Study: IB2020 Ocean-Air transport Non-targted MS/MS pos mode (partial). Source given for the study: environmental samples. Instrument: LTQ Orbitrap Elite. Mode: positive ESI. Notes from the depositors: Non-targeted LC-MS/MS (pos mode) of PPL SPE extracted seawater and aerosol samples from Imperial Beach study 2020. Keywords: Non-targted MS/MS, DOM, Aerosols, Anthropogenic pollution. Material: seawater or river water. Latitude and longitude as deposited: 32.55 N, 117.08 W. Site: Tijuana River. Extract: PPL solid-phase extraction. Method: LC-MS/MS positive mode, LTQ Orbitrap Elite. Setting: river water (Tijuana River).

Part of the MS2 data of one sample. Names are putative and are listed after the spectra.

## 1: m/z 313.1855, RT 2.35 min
101.0591; 100 C5H9O2+
89.0592; 68 C4H9O2+
145.0854; 48 C7H13O3+
133.0854; 23 C6H13O3+
207.1222; 11 C9H19O5+
163.0958; 11 C7H15O4+
57.0331; 11 C3H5O+
107.0697; 11 C4H11O3+
195.1223; 10 C8H19O5+
85.0279; 7 C4H5O2+
151.0959; 6 C6H15O4+
102.0625; 6
249.1227; 5
209.0799; 5
119.0699; 5 C5H11O3+
87.0436; 4 C4H7O2+
146.0888; 4
255.0856; 4
191.0697; 3
59.0487; 3
90.0623; 3
177.1112; 2
295.1323; 2
225.1334; 2
99.0436; 2
130.0858; 2
72.0441; 2
295.1634; 2
## 2: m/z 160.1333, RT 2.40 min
142.1221; 100 C8H16NO+ loss of H2O
160.1325; 61 C8H18NO2+ precursor
143.1060; 20 C8H15O2+ loss of NH3
97.1006; 12 C7H13+ loss of CH5NO2
125.0956; 11 C8H13O+ loss of H2O + NH3
124.1116; 7 C8H14N+ loss of 2 H2O
83.0850; 7 C6H11+ loss of C2H7NO2
132.0803; 2
107.0851; 1
## 3: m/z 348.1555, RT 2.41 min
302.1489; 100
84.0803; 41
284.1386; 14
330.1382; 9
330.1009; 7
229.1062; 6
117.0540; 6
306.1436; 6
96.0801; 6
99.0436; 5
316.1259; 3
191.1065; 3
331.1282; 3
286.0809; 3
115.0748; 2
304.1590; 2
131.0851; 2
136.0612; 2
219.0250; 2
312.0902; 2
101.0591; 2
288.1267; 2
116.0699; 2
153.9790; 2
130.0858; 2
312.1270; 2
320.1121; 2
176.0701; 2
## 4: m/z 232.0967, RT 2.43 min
232.0959; 100 C13H14NO3+ precursor
172.0750; 59 C11H10NO+ loss of C2H4O2
214.0854; 37 C13H12NO2+ loss of H2O
144.0802; 35 C10H10N+ loss of C3H4O3
196.0750; 10 C13H10NO+ loss of 2 H2O
81.0330; 8 C5H5O+
168.0801; 8 C12H10N+ loss of CH2O2 + H2O
202.0856; 6 C12H12NO2+ loss of CH2O
214.0487; 5
186.0902; 4 C12H12NO+ loss of CH2O2
160.0752; 3 C10H10NO+ loss of C3H4O2
159.0993; 3
170.0957; 3 C12H12N+ loss of CH2O3
188.0695; 3 C11H10NO2+ loss of C2H4O
190.0854; 3 C11H12NO2+ loss of C2H2O
189.0735; 2
188.1056; 2
158.0955; 2
204.0644; 2
184.0751; 2
215.0896; 2
200.1017; 1
88.0750; 1
106.0856; 1
172.1320; 1
162.0902; 1
72.0803; 1
144.1011; 1
## 5: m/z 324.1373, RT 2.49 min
307.1089; 100 C15H19N2O3S+ loss of NH3
324.1379; 92 C15H22N3O3S+ precursor
175.0860; 65 C10H11N2O+
174.0578; 61 C7H12NO2S+
106.0646; 54 C7H8N+
279.1152; 43 C14H19N2O2S+ loss of CH3NO
189.0686; 42 C7H13N2O2S+
160.0421; 37 C6H10NO2S+
151.0860; 30 C8H11N2O+
191.0843; 28 C7H15N2O2S+
261.1048; 23 C14H17N2OS+ loss of CH5NO2
147.0912; 21 C9H11N2+
262.0885; 14 C14H16NO2S+ loss of CH6N2O
190.1432; 13
130.0680; 11 C6H12NS+
134.0595; 9 C8H8NO+
308.1139; 9
128.0523; 9 C6H10NS+
289.0982; 8
278.1321; 8
148.0752; 8 C9H10NO+
87.0436; 8 C4H7O2+
116.0702; 7 C5H10NO2+
128.0701; 7 C6H10NO2+
111.0435; 7 C6H7O2+
216.0839; 6 C13H14NS+
306.1292; 5
132.1014; 5 C6H14NO2+
## 6: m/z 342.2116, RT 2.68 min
87.0435; 100 C4H7O2+
131.0698; 41 C6H11O3+
103.0384; 29 C4H7O3+
283.1642; 27
133.0856; 26 C6H13O3+
89.0592; 24 C4H9O2+
297.1523; 15 C12H25O8+ loss of C2H7N
314.1071; 14
175.0957; 14 C8H15O4+
115.0747; 13 C6H11O2+
142.0855; 11
324.1526; 11
229.1536; 11
128.0704; 10
113.0591; 10 C6H9O2+
117.0539; 10 C5H9O3+
177.1119; 10 C8H17O4+
324.1844; 9
251.1474; 7 C11H23O6+ loss of C3H9NO2
296.1530; 7
310.1381; 7
70.0647; 6
324.0920; 6
163.0955; 6 C7H15O4+
147.0642; 6 C6H11O4+
269.1588; 6 C11H25O7+ loss of C3H7NO
181.0855; 6 C10H13O3+
211.1071; 6
## 7: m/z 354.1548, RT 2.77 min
151.0384; 100 C8H7O3+
354.1522; 99 C17H24NO7+ precursor
144.1013; 6 C7H14NO2+
295.0800; 5 C14H15O7+ loss of C3H9N
145.0491; 4 C6H9O4+
211.0595; 4
60.0803; 3
85.0278; 3
152.0419; 2
## 8: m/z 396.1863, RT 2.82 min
262.1274; 100 C11H20NO6+
350.1794; 58 C15H28NO8+ loss of CH2O2
234.1326; 49 C10H20NO5+
396.1820; 31 C16H30NO10+ precursor
117.0540; 15 C5H9O3+
218.1013; 14 C9H16NO5+
128.0699; 12 C6H10NO2+
190.1065; 8 C8H16NO4+
306.1532; 4
322.1857; 3
218.1382; 3
59.0489; 2
216.1220; 2
320.1685; 2
174.1122; 2
100.0751; 1
130.0849; 1
303.9367; 1
160.0955; 1
## 9: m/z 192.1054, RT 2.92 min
175.0779; 100 C8H15O2S+ loss of NH3
115.0747; 34 C6H11O2+ loss of C2H7NS
69.0694; 11 C5H9+
160.0498; 7
97.0641; 5 C6H9O+ loss of C2H9NOS
91.0535; 4 C7H7+
164.1060; 4
100.1114; 3
61.0101; 3
164.0700; 3
174.0902; 3
73.0641; 2
136.0752; 2
87.0256; 2
129.0362; 2
146.0595; 2
174.0548; 2
160.0746; 1
98.0593; 1
69.0329; 1
## 10: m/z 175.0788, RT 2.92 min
69.0693; 100 C5H9+
115.0747; 81 C6H11O2+ loss of C2H4S
175.0758; 33
97.0641; 28 C6H9O+ loss of C2H6OS
73.0642; 24 C4H9O+
61.0102; 19 C2H5S+
87.0257; 8 C4H7S+ loss of C4H8O2
147.0805; 3
101.0413; 3
144.0799; 2
169.0643; 2
119.0853; 2
133.1005; 2
129.0361; 2
147.0437; 2
147.1158; 1
73.0280; 1
153.0748; 1
158.0592; 1
67.0537; 1
133.0647; 1
131.0845; 1
## 11: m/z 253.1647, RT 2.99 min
103.0748; 100 C5H11O2+
89.0592; 63 C4H9O2+
133.0854; 42 C6H13O3+
59.0488; 29 C3H7O+
147.1011; 16 C7H15O3+
235.1091; 6
107.0697; 5
177.1118; 5 C8H17O4+ loss of C3H8O2
235.1441; 4
225.1309; 4
221.0915; 3
193.0983; 3
166.0488; 3
207.1129; 2
165.1118; 2
209.1405; 2
236.0909; 2
221.1284; 2
193.1339; 1
208.0968; 1
211.1079; 1
193.0849; 1
130.0860; 1
151.0966; 1
115.0753; 1
166.0857; 1
165.0903; 1
157.0062; 1
## 12: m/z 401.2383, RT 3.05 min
133.0851; 100 C6H13O3+
89.0588; 72 C4H9O2+
383.1618; 38
101.0590; 35 C5H9O2+
115.0750; 33 C6H11O2+
355.1281; 21
145.0848; 19 C7H13O3+
198.8099; 19
163.1792; 18
## 13: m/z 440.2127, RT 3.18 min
262.1277; 100 C11H20NO6+
394.2059; 97 C17H32NO9+ loss of CH2O2
218.1017; 56 C9H16NO5+
234.1329; 50 C10H20NO5+
306.1539; 49 C13H24NO7+
117.0541; 41 C5H9O3+
440.2098; 30 C18H34NO11+ precursor
128.0701; 23 C6H10NO2+
395.2092; 22
278.1589; 22 C12H24NO6+
190.1069; 18 C8H16NO4+
263.1311; 14
218.1375; 9 C10H20NO4+
307.1570; 8
219.1050; 6
235.1364; 6
174.1119; 5 C8H16NO3+
350.1796; 5 C15H28NO8+ loss of C3H6O3
100.0751; 4 C5H10NO+
279.1624; 4
366.2110; 3
59.0487; 3
260.1482; 3
161.0804; 3
118.0573; 2
130.0856; 2
146.0808; 2
216.1225; 2
## 14: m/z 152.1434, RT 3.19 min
152.1428; 100 C10H18N+ precursor
135.1164; 31 C10H15+ loss of NH3
134.0596; 1
110.0596; 1
135.0436; 1
124.0753; 1
## 15: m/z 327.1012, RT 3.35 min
208.0421; 100 C10H10NO2S+
182.0264; 57 C8H8NO2S+
285.0896; 48 C12H17N2O4S+ loss of C2H2O
115.0748; 42 C6H11O2+
243.1446; 31
327.0970; 21 C14H19N2O5S+ precursor
144.0650; 15 C6H10NO3+
268.0639; 13
140.0161; 13 C6H6NOS+
166.0318; 12 C8H8NOS+
176.0371; 11 C6H10NO3S+
253.0635; 9 C11H13N2O3S+ loss of C3H6O2
309.0908; 7
225.0686; 6 C10H13N2O2S+
213.1224; 6 C10H17N2O3+
295.0723; 6
130.0860; 5 C6H12NO2+
243.0795; 4 C10H15N2O3S+ loss of C4H4O2
108.0434; 4 C6H6NO+
184.0426; 4 C8H10NO2S+
166.0962; 4
295.1729; 3
195.1119; 3
194.0268; 3
214.1434; 3
178.0524; 3
73.0644; 2
226.1172; 2
## 16: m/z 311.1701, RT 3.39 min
117.0541; 100 C5H9O3+
89.0592; 21 C4H9O2+
133.0854; 14 C6H13O3+
59.0487; 5 C3H7O+
161.0804; 4 C7H13O4+
118.0575; 3
177.1116; 2
131.0697; 2
87.0436; 2
107.0698; 2
103.0384; 1
175.0963; 1
293.1514; 1
## 17: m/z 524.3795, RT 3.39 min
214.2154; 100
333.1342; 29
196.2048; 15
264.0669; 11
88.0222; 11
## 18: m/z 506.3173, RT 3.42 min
133.0853; 100 C6H13O3+
89.0591; 57 C4H9O2+
145.0853; 22
177.1114; 20 C8H17O4+
101.0590; 11
87.0435; 6 C4H7O2+
195.1217; 5
189.1111; 5
107.0698; 5
151.0963; 4
239.1481; 3
315.1334; 3
131.0698; 3 C6H11O3+
182.1276; 3
251.1485; 3
207.1225; 3 C9H19O5+
489.2857; 2
171.1012; 2
99.0435; 2
215.1273; 2
295.1749; 2
127.0745; 2
163.0955; 1 C7H15O4+
130.0848; 1
221.1382; 1 C10H21O5+
345.7073; 1
## 19: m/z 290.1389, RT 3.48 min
290.1383; 100 C16H20NO4+ precursor
168.1015; 95 C9H14NO2+ (*C1CC2CCC(C1C(=O)O)N2C)
169.1049; 9
272.1277; 5 C16H18NO3+ loss of H2O
105.0331; 4 C7H5O+ benzoyl
150.0910; 2 C9H12NO+
124.1116; 2 C8H14N+
273.1299; 1
## 20: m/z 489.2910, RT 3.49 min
133.0854; 100 C6H13O3+
89.0592; 87 C4H9O2+
101.0592; 18 C5H9O2+
145.0850; 18 C7H13O3+
177.1113; 16 C8H17O4+
87.0434; 12 C4H7O2+
130.0861; 8
471.1763; 7
107.0704; 6 C4H11O3+
327.1993; 3
227.0669; 3
382.8622; 3
135.8276; 3
84.0804; 3
114.1304; 3
151.0953; 3
## 21: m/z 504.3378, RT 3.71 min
133.0853; 100 C6H13O3+
89.0591; 95 C4H9O2+
134.0884; 34
177.1114; 23 C8H17O4+
90.0624; 19
487.2089; 14
273.0917; 11
87.0433; 10 C4H7O2+
101.0589; 9 C5H9O2+
178.1137; 9
130.0851; 8
131.0689; 7 C6H11O3+
459.2433; 7
210.7984; 6
405.1685; 6
164.0685; 5
160.1070; 5
84.0802; 5
280.2735; 5
222.0246; 5
213.8986; 5
62.0251; 5
462.6548; 4
166.0831; 4
261.1190; 4
137.0936; 4
93.9912; 4
## 22: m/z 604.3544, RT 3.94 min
133.0854; 100 C6H13O3+
89.0592; 91 C4H9O2+
87.0436; 38 C4H7O2+
155.0696; 37 C8H11O3+
99.0435; 35 C5H7O2+
177.1114; 23 C8H17O4+
111.0435; 23 C6H7O2+
173.0803; 12 C8H13O4+
125.0590; 12 C7H9O2+
131.0697; 11 C6H11O3+
69.0331; 8 C4H5O+
107.0698; 8 C4H11O3+
195.1219; 8 C8H19O5+
199.0961; 8 C10H15O4+
287.1479; 7 C14H23O6+
151.0959; 7 C6H15O4+
137.0592; 6 C8H9O2+
175.0965; 6 C8H15O4+
129.0544; 6 C6H9O3+
243.1224; 5 C12H19O5+
83.0486; 5 C5H7O+
189.0941; 5
239.1470; 5 C10H23O6+
331.1761; 5
217.1063; 4 C10H17O5+
305.1593; 4
261.1335; 4
113.0590; 4

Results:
1 (313.1855): Likely formula C13H28O8 ([M+H]+, ion C13H29O8+).
2 (160.1333): Neutral formula C8H17NO2 ([M+H]+); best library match Pregabalin, SMILES CC(C)CC(CN)CC(=O)O.
3 (348.1555): Unknown.
4 (232.0967): Composition C13H14NO3+; not identified further.
5 (324.1373): Composition C15H22N3O3S+; not identified further.
6 (342.2116): Likely formula C14H28O8 ([M+NH4]+, ion C14H32NO8+).
Chance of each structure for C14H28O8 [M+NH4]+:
  formylmethyl hexaethylene glycol, O=CCOCCOCCOCCOCCOCCOCCO, p=20%
  other, p=80%
7 (354.1548): Composition C17H24NO7+; not identified further.
8 (396.1863): Composition C16H30NO10+; not identified further. Likely class: Carboxylic acids and derivatives.
9 (192.1054): Composition C8H18NO2S+; not identified further.
10 (175.0788): Composition C8H15O2S+; not identified further.
11 (253.1647): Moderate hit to 2,5,8,11,14-Pentaoxahexadecan-16-ol, COCCOCCOCCOCCOCCO; C11H24O6 as [M+H]+. The formula is firmer than the structure.
12 (401.2383): Likely formula C17H36O10 ([M+H]+, ion C17H37O10+).
Chance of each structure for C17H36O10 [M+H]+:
  OCCOCCOCCOCCOCC(O)COCCOCCOCCO (in silico), p=8%
  OCCOCCOCCOCCOCC(CO)OCCOCCOCCO (in silico), p=3%
  other, p=89%
13 (440.2127): Composition C18H34NO11+; not identified further. Likely class: Carboxylic acids and derivatives.
14 (152.1434): Composition C10H18N+; not identified further.
15 (327.1012): Likely formula C14H18N2O5S ([M+H]+, ion C14H19N2O5S+). Likely class: Carboxylic acids and derivatives.
Chance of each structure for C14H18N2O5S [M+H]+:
  COC(=O)C(CSc1cc(NC(C)=O)ccc1O)NC(C)=O (in silico), p=20%
  other, p=80%
16 (311.1701): Composition C13H27O8+; not identified further. Likely class: Carboxylic acids and derivatives.
17 (524.3795): No confident match or formula.
18 (506.3173): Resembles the [M+NH4]+ spectrum of undecaethylene glycol (OCCOCCOCCOCCOCCOCCOCCOCCOCCOCCOCCO, m/z 520.3328); the precursor differs by -CH2. Likely C21H44O12, observed as [M+NH4]+. The formula is firmer than the structure.
19 (290.1389): Benzoylecgonine, C16H19NO4, [M+H]+, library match (level 2). SMILES CN1C2CCC1C(C(=O)O)C(OC(=O)c1ccccc1)C2. Class: Benzenoids > Benzene and substituted derivatives.
20 (489.2910): Likely formula C21H44O12 ([M+H]+, ion C21H45O12+).
Chance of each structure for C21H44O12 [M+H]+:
  OCCOCCOCCOCCOCCOCCOCC(O)COCCOCCOCCO (in silico), p=6%
  OCCOCCOCCOCCOCCOCC(O)COCCOCCOCCOCCO (in silico), p=4%
  other, p=90%
21 (504.3378): Likely formula C22H46O11 ([M+NH4]+, ion C22H50NO11+). Likely class: Organooxygen compounds.
Chance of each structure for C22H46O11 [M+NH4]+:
  CCOCCOCCOCCOCCOCCOCCOCCOCCOCCOCCO, p=51%
  OCCOCCOCCOCCOCCCCOCCOCCOCCOCCOCCO, p=9%
  other, p=40%
22 (604.3544): Likely formula C26H50O14 ([M+NH4]+, ion C26H54NO14+).
